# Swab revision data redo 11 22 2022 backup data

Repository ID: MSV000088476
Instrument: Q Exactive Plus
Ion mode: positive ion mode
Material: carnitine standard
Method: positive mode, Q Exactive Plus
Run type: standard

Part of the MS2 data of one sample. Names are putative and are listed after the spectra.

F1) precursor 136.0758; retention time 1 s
MAIN PEAKS [over 15%]: m/z 91.055 [C7H7+ (loss of CH3NO)] / 136.076 [precursor]
OTHER PEAKS [up to 15%]: m/z 118.065 [C8H8N+ (loss of H2O)]
F2) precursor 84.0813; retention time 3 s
MAIN PEAKS [over 15%]: m/z 56.050 [C3H6N+ (loss of C2H4)] / 84.081 [precursor]
OTHER PEAKS [up to 15%]: m/z 53.003 / 55.055 / 57.071 / 67.055 / 69.058
F3) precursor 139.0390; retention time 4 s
MAIN PEAKS [over 15%]: m/z 65.039 [C5H5+ (loss of C2H2O3)] / 83.050 [C5H7O+ (loss of C2O2)] / 93.045 / 93.070 / 95.050 [C6H7O+ (loss of CO2)] / 97.065 / 111.044 [C6H7O2+ (loss of CO)] / 121.029 [C7H5O2+ (loss of H2O)] / 121.039 / 139.039 [precursor]
OTHER PEAKS [up to 15%]: m/z 53.039 [C4H5+ (loss of C3H2O3)] / 55.019 [C3H3O+ (loss of C4H4O2)] / 55.055 [C4H7+ (loss of C3O3)] / 67.055 [C5H7+ (loss of C2O3)] / 68.998 [C3HO2+ (loss of C4H6O)] / 69.034 [C4H5O+ (loss of C3H2O2)] / 69.070 / 79.018 [C5H3O+ (loss of C2H4O2)] / 79.055 / 81.034 [C5H5O+ (loss of C2H2O2)] / 91.055 / 93.034 [C6H5O+ (loss of CH2O2)] / 95.086 / 96.021 [C5H4O2+•] / 111.081 / 112.039 / 121.065 / 122.032
F4) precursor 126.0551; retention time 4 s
MAIN PEAKS [over 15%]: m/z 80.050 [C5H6N+ (loss of CH2O2)] / 98.060 [C5H8NO+ (loss of CO)] / 108.045 [C6H6NO+ (loss of H2O)] / 126.055 [precursor]
OTHER PEAKS [up to 15%]: m/z 53.039 [C4H5+ (loss of C2H3NO2)] / 55.019 [C3H3O+ (loss of C3H5NO)] / 55.055 [C4H7+ (loss of C2HNO2)] / 56.050 [C3H6N+ (loss of C3H2O2)] / 57.045 / 58.030 [C2H4NO+ (loss of C4H4O)] / 69.034 [C4H5O+ (loss of C2H3NO)] / 70.029 [C3H4NO+ (loss of C3H4O)] / 70.066 [C4H8N+ (loss of C2O2)] / 81.034 [C5H5O+ (loss of CH3NO)] / 81.045 / 81.070 / 82.066 [C5H8N+ (loss of CO2)] / 83.049 [C5H7O+ (loss of HNCO)] / 83.086 / 84.045 [C4H6NO+ (loss of C2H2O)] / 84.081 / 98.032 / 98.097 / 108.081 / 109.029 [C6H5O2+ (loss of NH3)] / 109.040 / 109.065 / 109.076
F5) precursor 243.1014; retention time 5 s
MAIN PEAKS [over 15%]: m/z 61.040 / 105.070 [C8H9+ (loss of C7H6O3)] / 107.049 [C7H7O+ hydroxybenzyl] / 123.044 [C7H7O2+ (loss of C8H8O)] / 133.065 [C9H9O+ (loss of C6H6O2)] / 243.102 [precursor]
OTHER PEAKS [up to 15%]: m/z 55.055 / 57.071 / 67.055 / 69.070 / 70.066 / 71.050 / 79.055 [C6H7+ (loss of C9H8O3)] / 81.071 / 91.055 / 95.050 [C6H7O+ (loss of C9H8O2)] / 95.086 / 103.055 [C8H7+ (loss of C7H8O3)] / 109.101 / 119.086 / 121.065 [C8H9O+ (loss of C7H6O2)] / 137.059 [C8H9O2+ (loss of C7H6O)] / 149.060 [C9H9O2+ (loss of C6H6O)] / 187.076
F6) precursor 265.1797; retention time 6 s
MAIN PEAKS [over 15%]: m/z 57.071 [C4H9+] / 69.071 [C5H9+ (loss of C11H16O3)] / 95.086 [C7H11+ (loss of C9H14O3)] / 265.180 [precursor]
OTHER PEAKS [up to 15%]: m/z 55.055 [C4H7+] / 61.040 / 67.055 [C5H7+ (loss of C11H18O3)] / 79.055 [C6H7+ (loss of C10H18O3)] / 81.070 [C6H9+ (loss of C10H16O3)] / 91.055 [C7H7+ (loss of C9H18O3)] / 93.070 [C7H9+ (loss of C9H16O3)] / 97.065 [C6H9O+ (loss of C10H16O2)] / 105.071 [C8H9+ (loss of C8H16O3)] / 107.086 [C8H11+ (loss of C8H14O3)] / 109.102 [C8H13+ (loss of C8H12O3)] / 111.045 [C6H7O2+ (loss of C10H18O)] / 119.086 [C9H11+ (loss of C7H14O3)] / 121.102 [C9H13+ (loss of C7H12O3)] / 123.117 [C9H15+ (loss of C7H10O3)] / 131.086 [C10H11+ (loss of C6H14O3)] / 135.117 [C10H15+ (loss of C6H10O3)] / 149.096 [C10H13O+ (loss of C6H12O2)] / 163.112 [C11H15O+ (loss of C5H10O2)] / 191.107 [C12H15O2+ (loss of C4H10O)] / 209.117 [C12H17O3+ (loss of C4H8)] / 235.132 [C14H19O3+ (loss of C2H6)] / 247.241 / 250.157 [C15H22O3+•]
F7) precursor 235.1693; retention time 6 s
MAIN PEAKS [over 15%]: m/z 57.071 [C4H9+ (loss of C11H14O2)] / 179.107 [C11H15O2+ (loss of C4H8)] / 235.169 [precursor]
OTHER PEAKS [up to 15%]: m/z 55.055 [C4H7+ (loss of C11H16O2)] / 61.040 / 67.055 [C5H7+ (loss of C10H16O2)] / 69.070 [C5H9+ (loss of C10H14O2)] / 79.055 [C6H7+ (loss of C9H16O2)] / 81.071 [C6H9+ (loss of C9H14O2)] / 91.055 [C7H7+ (loss of C8H16O2)] / 93.070 [C7H9+ (loss of C8H14O2)] / 95.086 [C7H11+ (loss of C8H12O2)] / 105.070 [C8H9+ (loss of C7H14O2)] / 107.086 [C8H11+ (loss of C7H12O2)] / 109.102 [C8H13+ (loss of C7H10O2)] / 119.086 [C9H11+ (loss of C6H12O2)] / 121.065 [C8H9O+ (loss of C7H14O)] / 121.101 [C9H13+ (loss of C6H10O2)] / 123.044 [C7H7O2+ (loss of C8H16)] / 133.065 [C9H9O+ (loss of C6H14O)] / 133.101 [C10H13+ (loss of C5H10O2)] / 147.117 [C11H15+ (loss of C4H8O2)] / 175.112 [C12H15O+ (loss of C3H8O)] / 202.078 / 217.101 / 217.121 / 217.158 [C15H21O+ (loss of H2O)] / 217.195
F8) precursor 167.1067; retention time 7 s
MAIN PEAKS [over 15%]: m/z 67.055 [C5H7+ (loss of C5H8O2)] / 69.070 [C5H9+ (loss of C5H6O2)] / 79.055 [C6H7+ (loss of C4H8O2)] / 81.070 [C6H9+ (loss of C4H6O2)] / 83.050 [C5H7O+ (loss of C5H8O)] / 91.055 [C7H7+ (loss of C3H8O2)] / 93.070 [C7H9+ (loss of C3H6O2)] / 95.050 [C6H7O+ (loss of C4H8O)] / 95.086 [C7H11+ (loss of C3H4O2)] / 97.065 [C6H9O+ (loss of C4H6O)] / 105.070 [C8H9+ (loss of C2H6O2)] / 107.049 [C7H7O+ (loss of C3H8O)] / 107.086 [C8H11+ (loss of C2H4O2)] / 121.065 [C8H9O+ (loss of C2H6O)] / 121.101 [C9H13+ (loss of CH2O2)] / 122.071 / 125.071 / 125.082 / 139.076 [C8H11O2+ (loss of C2H4)] / 149.096 [C10H13O+ (loss of H2O)] / 167.107 [precursor]
OTHER PEAKS [up to 15%]: m/z 55.055 [C4H7+ (loss of C6H8O2)] / 109.065 [C7H9O+ (loss of C3H6O)] / 111.044 [C6H7O2+ (loss of C4H8)] / 125.060 [C7H9O2+ (loss of C3H6)] / 139.087 / 149.023 / 149.132
F9) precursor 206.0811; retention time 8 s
MAIN PEAKS [over 15%]: m/z 103.055 [C8H7+ (loss of C3H5NO3)] / 131.049 [C9H7O+ (loss of C2H5NO2)] / 160.075 [C10H10NO+ (loss of CH2O2)]
OTHER PEAKS [up to 15%]: m/z 60.045 [C2H6NO+ (loss of C9H6O2)] / 61.011 / 61.040 / 71.002 / 79.055 [C6H7+ (loss of C5H5NO3)] / 81.034 [C5H5O+ (loss of C6H7NO2)] / 83.050 [C5H7O+ (loss of C6H5NO2)] / 88.022 / 91.055 [C7H7+ (loss of C4H5NO3)] / 105.034 [C7H5O+ (loss of C4H7NO2)] / 105.070 [C8H9+ (loss of C3H3NO3)] / 107.049 [C7H7O+ (loss of C4H5NO2)] / 110.060 [C6H8NO+ (loss of C5H4O2)] / 116.053 / 118.065 [C8H8N+ (loss of C3H4O3)] / 121.065 [C8H9O+ (loss of C3H3NO2)] / 132.081 [C9H10N+ (loss of C2H2O3)] / 136.076 [C8H10NO+ (loss of C3H2O2)] / 146.060 [C9H8NO+ (loss of C2H4O2)] / 146.081 / 178.098 / 188.071 [C11H10NO2+ (loss of H2O)] / 188.091 / 188.106 / 206.081 [precursor]
F10) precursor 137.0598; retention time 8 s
MAIN PEAKS [over 15%]: m/z 81.070 [C6H9+ (loss of C2O2)] / 91.055 [C7H7+ (loss of CH2O2)] / 92.058 / 119.049 [C8H7O+ (loss of H2O)] / 137.060 [precursor]
OTHER PEAKS [up to 15%]: m/z 53.039 [C4H5+ (loss of C4H4O2)] / 55.019 / 65.039 [C5H5+ (loss of C3H4O2)] / 67.055 [C5H7+ (loss of C3H2O2)] / 79.055 [C6H7+ (loss of C2H2O2)] / 81.034 [C5H5O+ (loss of C3H4O)] / 93.070 [C7H9+ (loss of CO2)] / 94.042 / 94.065 / 95.049 [C6H7O+ (loss of C2H2O)] / 95.061 / 95.086 / 109.065 [C7H9O+ (loss of CO)] / 109.076 / 109.101 / 110.060 / 111.044 / 120.045 / 121.040 / 122.037
F11) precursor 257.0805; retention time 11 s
MAIN PEAKS [over 15%]: m/z 107.049 [C7H7O+ (loss of C8H6O3)] / 163.039 [C9H7O3+ (loss of C6H6O)] / 257.079 [precursor]
OTHER PEAKS [up to 15%]: m/z 55.055 [C4H7+] / 57.071 / 61.040 / 67.055 / 69.071 / 71.065 / 71.086 / 81.070 / 85.102 / 89.060 / 91.055 [C7H7+ (loss of C8H6O4)] / 95.050 / 95.086 / 119.049 [C8H7O+ (loss of C7H6O3)] / 123.044 [C7H7O2+ (loss of C8H6O2)] / 135.044 [C8H7O2+ (loss of C7H6O2)] / 147.044 / 197.117
F12) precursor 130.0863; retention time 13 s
MAIN PEAKS [over 15%]: m/z 84.045 [C4H6NO+ (loss of C2H6O)] / 84.081 [C5H10N+ (loss of CH2O2)] / 130.086 [precursor]

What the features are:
F1 (136.0758): The ion is C8H10NO+.
F2 (84.0813): The ion is C5H10N+.
Chance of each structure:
0.14 Prolinol, OCC1CCCN1 as [M+H-H2O]+
0.10 piperidin-3-ol, OC1CCCNC1 as [M+H-H2O]+
0.05 Tetrahydropyridine, C1=CNCCC1 as [M+H]+
0.71 something else
F3 (139.0390): C7H7O3+; most likely C7H6O3 as [M+H]+. No structure assigned.
Chance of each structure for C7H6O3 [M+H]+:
0.13 COC1=CC(=O)C=CC1=O
0.09 4-methoxycyclohexa-3,5-diene-1,2-dione, COC1=CC(=O)C(=O)C=C1
0.07 3-methoxy-[1,2]benzoquinone, COC1=CC=CC(=O)C1=O
0.05 2-hydroxy-5-methylcyclohexa-2,5-diene-1,4-dione, CC1=CC(=O)C(O)=CC1=O
0.04 4-(hydroxymethyl)cyclohexa-3,5-diene-1,2-dione, O=C1C=CC(CO)=CC1=O
0.62 something else
F4 (126.0551): The ion is C6H8NO2+. This ion alone may not settle the call.
F5 (243.1014): Neutral formula C15H14O3 ([M+H]+); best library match Equol, SMILES Oc1ccc(C2COc3cc(O)ccc3C2)cc1.
F6 (265.1797): The ion is C16H25O3+.
F7 (235.1693): The ion is C15H23O2+.
F8 (167.1067): The ion is C10H15O2+.
F9 (206.0811): The ion is C11H12NO3+.
F10 (137.0598): The ion is C8H9O2+.
F11 (257.0805): C15H13O4+; most likely C15H12O4 as [M+H]+. No structure assigned.
F12 (130.0863): The ion is C6H12NO2+. Likely class: Carboxylic acids and derivatives.
